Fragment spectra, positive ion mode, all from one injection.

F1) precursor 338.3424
338.3426 100 C22H44NO+ precursor
322.3187 4
321.3152 31 C22H41O+ (loss of NH3)
304.3063 5
303.3027 12 C22H39+ (loss of H2O + NH3)
254.2506 5
226.2178 4 C14H28NO+
212.1994 4 C13H26NO+
205.1952 4
198.1835 4
191.1762 4
170.1502 4
167.1419 4 C11H19O+
163.1472 6 C12H19+
142.1214 5
137.1334 5 C10H17+
135.1149 7
128.1068 4 C7H14NO+
121.0998 5
114.0900 5
109.1017 4 C8H13+
107.0847 4 C8H11+
Ion C22H44NO+, likely [M+H]+ of C22H43NO; structure open. Class: Fatty Acyls. Confidence 0.95. Elutes at 10.1 min.

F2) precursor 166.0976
166.0981 20 C8H12N3O+ precursor
125.0879 12
124.0868 100 C6H10N3+ (loss of C2H2O)
107.0597 5 C6H7N2+ (loss of C2H5NO)
Ion C8H12N3O+, likely [M+H]+ of C8H11N3O; structure open. Confidence 0.93. Elutes at 10.9 min.
Structure candidates for C8H11N3O [M+H]+, most likely first: CC(=O)Nc1cc(C)cc(N)n1 (in silico) (0.07); CC(=O)Nc1nc(N)ccc1C (in silico) (0.06); CC(=O)Nc1ccc(C)c(N)n1 (in silico) (0.05); other (0.82)

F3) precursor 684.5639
684.5629 100 C36H78NO10+ precursor
682.4479 2
669.5417 1
668.5389 15
667.5355 25 C36H75O10+ (loss of NH3)
623.5086 2 C34H71O9+ (loss of C2H7NO)
416.2541 2
415.2534 4 C18H39O10+
386.3674 1
385.3669 4
341.3430 3 C22H45O2+
327.2033 1
265.1677 3 C15H23NO3+•
221.1399 3
177.1123 8
169.1973 1
141.1612 1
133.0869 11
131.0700 1 C6H11O3+
117.0916 1 C6H13O2+
111.1186 1
105.0700 2 C8H9+
Ion C36H78NO10+, likely [M+NH4]+ of C36H74O10; structure open. Confidence 0.95. Elutes at 10.1 min.
Structure candidates for C36H74O10 [M+NH4]+, most likely first: CCCCCCCCCCCCCCCCCCOCCOCCOCCOCCOCCOCCOCCOCCOCCO (0.50); other (0.50)

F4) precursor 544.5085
544.5089 100 C36H66NO2+ precursor
542.4953 11
541.5109 5
526.5027 11
454.4066 5
444.4101 5
443.4070 15
442.4038 52 C30H52NO+
440.3905 5
415.3735 19
414.3722 29 C28H48NO+
372.3621 8 C26H46N+
372.3224 5
359.3516 17
358.3472 51 C25H44N+
344.3268 8
331.3202 6
330.3150 33 C23H40N+
204.1759 7 C14H22N+
191.1689 5
190.1590 5 C13H20N+
105.0692 7 C8H9+
Composition C36H66NO2+; not identified further. Confidence 0.92. Elutes at 9.3 min.

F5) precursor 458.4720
458.4716 100 C32H60N+ precursor
456.4523 2
389.3956 7
388.3937 15 C27H50N+ (loss of C5H10)
197.1334 1
Composition C32H60N+; not identified further. Confidence 0.97. Elutes at 10.2 min.
Structure candidates, most likely first: CC1CCCCCCCC2C3CCCCCC(C)(C)CCCN3C3(C)CC3(C)C2CCCC1 as [M+H]+ (0.09); CC1CCCCCCC2C3CCCCCC(C)(C)CCCCN3C3(C)CC3(C)C2CCCC1 as [M+H]+ (0.06); 1-pentyl-3,5-di(undecyl)pyridin-1-ium, CCCCCCCCCCCc1cc(CCCCCCCCCCC)c[n+](CCCCC)c1 as [M]+ (0.05); other (0.80)

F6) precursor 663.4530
663.4503 94 C42H64O4P+ precursor
661.5697 17
660.5587 40
660.4901 19
608.3949 21 C38H57O4P+•
607.3895 38 C38H56O4P+ (loss of C4H8)
551.3296 44 C34H48O4P+
496.2738 31 C30H41O4P+•
495.2657 100 C30H40O4P+
441.2088 14
440.2113 19 C26H33O4P+•
439.2013 86 C26H32O4P+
384.1406 14
383.1411 22 C22H24O4P+
327.0821 22
Formula C42H63O4P, ion [M+H]+. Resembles Tris(2,4-di-tert-butylphenyl)phosphate (CC(C)(C)c1ccc(OP(=O)(Oc2ccc(C(C)(C)C)cc2C(C)(C)C)Oc2ccc(C(C)(C)C)cc2C(C)(C)C)c(C(C)(C)C)c1) but not peak for peak; possibly an isomer. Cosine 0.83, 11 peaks. Elutes at 11.2 min.

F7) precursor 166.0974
166.0975 38 C8H12N3O+ precursor
164.1441 5
148.0866 13 C8H10N3+ (loss of H2O)
125.0921 15
124.0865 100 C6H10N3+ (loss of C2H2O)
123.0893 8
107.0599 9 C6H7N2+ (loss of C2H5NO)
Ion C8H12N3O+, likely [M+H]+ of C8H11N3O; structure open. Confidence 0.96. Elutes at 11.4 min.

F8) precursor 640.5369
640.5359 100 C34H74NO9+ precursor
638.5205 2
625.5156 3
624.5124 17
623.5085 39 C34H71O9+ (loss of NH3)
535.4562 3 C30H63O7+
385.3669 3
371.2957 2
371.2292 8 C16H35O9+
341.3425 6 C22H45O2+
265.1629 4 C12H25O6+
222.1415 2
221.1383 6
197.2338 2
186.1131 2 C9H16NO3+
183.2109 2 C13H27+
177.1122 6
172.0968 2 C8H14NO3+
133.0854 17
131.0708 2 C6H11O3+
105.0702 2 C8H9+
89.0582 2
Ion C34H74NO9+, likely [M+NH4]+ of C34H70O9; structure open. Confidence 0.94. Elutes at 10.1 min.
Structure candidates for C34H70O9 [M+NH4]+, most likely first: CCCCCCCCCCCCCCCCCCOCCOCCOCCOCCOCCOCCOCCOCCO (0.43); other (0.57)

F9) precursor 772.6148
772.6151 100 C40H86NO12+ precursor
770.6800 3
769.6751 2
757.5901 1
756.5943 4
755.5866 10 C40H83O12+ (loss of NH3)
683.5967 1
669.5570 1
503.3053 1 C22H47O12+
429.3907 1
397.2459 1
385.3703 1
353.2173 1 C16H33O8+
313.2680 1
297.3153 1 C20H41O+
265.1667 1
221.1391 1 C10H21O5+
177.1131 4 C8H17O4+
155.1818 2
133.0865 10 C6H13O3+
125.1349 1
117.0914 1 C6H13O2+
Ion C40H86NO12+, likely [M+NH4]+ of C40H82O12; structure open. Confidence 0.91. Elutes at 9.9 min.
Structure candidates for C40H82O12 [M+NH4]+, most likely first: CCCCCCCCCCCCCCCCCCOCCOCCOCCOCCOCCOCCOCCOCCOCCOCCOCCO (0.45); other (0.55)

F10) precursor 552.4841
550.4973 14
537.4614 7
536.4583 37
535.4557 100 C30H63O7+ (loss of NH3)
430.4396 7
385.3645 5
341.3400 17
302.2886 5
283.1771 21
253.2857 7
221.1383 8
177.1130 8
155.1044 4
133.0845 10
105.0691 7 C8H9+
Ion C30H66NO7+, likely [M+NH4]+ of C30H62O7; structure open. Class: Organooxygen compounds. Confidence 0.95. Elutes at 10.2 min.
Structure candidates for C30H62O7 [M+NH4]+, most likely first: CCCCCCCCCCCCCCCCCCOCCOCCOCCOCCOCCOCCO (0.49); other (0.51)

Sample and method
Source: Cyanobacteria
MS platform: maXis
Project: Cyanobacteria Plate 32 33 34
